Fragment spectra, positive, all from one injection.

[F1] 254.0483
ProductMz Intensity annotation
73.0658 8
104.0171 5 C3H6NOS+
114.0012 7 C4H4NOS+
122.0605 7 C7H8NO+
132.0118 100 C4H6NO2S+
133.0150 4
133.0288 6 C8H5O2+
143.0705 22
160.0063 25 C5H6NO3S+ (C6H6O lost)
178.0170 7 C5H8NO4S+ (C6H4 lost)
180.0482 4 C9H10NOS+ (C2H2O3 lost)
226.0532 60 C10H12NO3S+ (CO lost)
227.0563 8
254.0481 8 C11H12NO4S+ (precursor)
Ion formula probably C11H12NO4S+. It comes off at 2.9 min.

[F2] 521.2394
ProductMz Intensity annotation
86.0609 11 C4H8NO+
120.0813 12 C8H10N+
261.1235 100 C14H17N2O3+
262.1266 17
Composition C28H33N4O6+; not identified further. Class: Carboxylic acids and derivatives. It comes off at 3.1 min.

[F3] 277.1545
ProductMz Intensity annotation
73.0658 33 C4H9O+
79.0221 12
81.0343 12 C5H5O+
86.0608 5 C4H8NO+
86.0972 33 C5H12N+
87.0813 8 C5H11O+
101.0604 12 C5H9O2+
107.0497 24 C7H7O+
108.0450 7 C6H6NO+
111.0447 7 C6H7O2+
113.0602 9 C6H9O2+
117.0552 6 C5H9O3+
120.0813 100 C8H10N+
129.0552 10 C6H9O3+
136.0762 79 C8H10NO+
137.0794 7
143.0707 42
149.0236 5 C8H5O3+
149.1075 6 C9H13N2+
153.0547 15 C8H9O3+
171.1130 19 C8H15N2O2+
173.0602 6 C11H9O2+
179.0343 16
183.0656 14
197.0605 8
204.1389 7 C13H18NO+ (C2H3NO2 lost)
215.0707 8
231.0146 71
231.1132 6 C13H15N2O2+ (C2H6O lost)
232.0173 8
232.1339 6 C14H18NO2+ (CH3NO lost)
249.1594 14
259.0094 30
261.0767 16
261.1231 16 C14H17N2O3+ (CH4 lost)
277.1544 21 C15H21N2O3+ (precursor)
C15H21N2O3+; most likely C15H20N2O3 as [M+H]+. No structure assigned. Class: Carboxylic acids and derivatives. It comes off at 3.1 min.
Ranked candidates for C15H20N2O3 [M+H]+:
  Cyclo(Tyr-Leu), CC(C)CC1NC(=O)C(Cc2ccc(O)cc2)NC1=O 0.10
  CCC(C)C1NC(=O)C(Cc2ccc(O)cc2)NC1=O 0.07
  none of these 0.83

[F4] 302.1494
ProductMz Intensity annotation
86.0608 13 C4H8NO+
114.0554 6 C5H8NO2+
120.0812 55 C8H10N+
121.0846 5
261.1234 100 C14H17N2O3+ (C2H3N lost)
262.1266 18
Composition C16H20N3O3+; not identified further. Another ion of the same compound would help confirm this. It comes off at 3.1 min.

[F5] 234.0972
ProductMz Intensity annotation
67.0552 4 C5H7+
73.0658 9 C4H9O+
101.0604 6 C5H9O2+
111.0445 21 C6H7O2+
113.0601 4 C6H9O2+
129.0553 100 C6H9O3+
130.0584 7
143.0706 17
171.0654 25 C8H11O4+ (CH5NO2 lost)
189.0761 7 C8H13O5+ (CH3NO lost)
C9H16NO6+; most likely C9H12O6 as [M+NH4]+. No structure assigned. It comes off at 3.1 min.

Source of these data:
Source: Fusarium fujikuroi
Instrument: Q Exactive
Medium: high-nitrogen ICI medium (60 mM NH4NO3)
Treatment: conditioned medium of R. solanacearum GMI1000 (ralsolamycin producer)
Material: culture extract
Data set: Fusarium
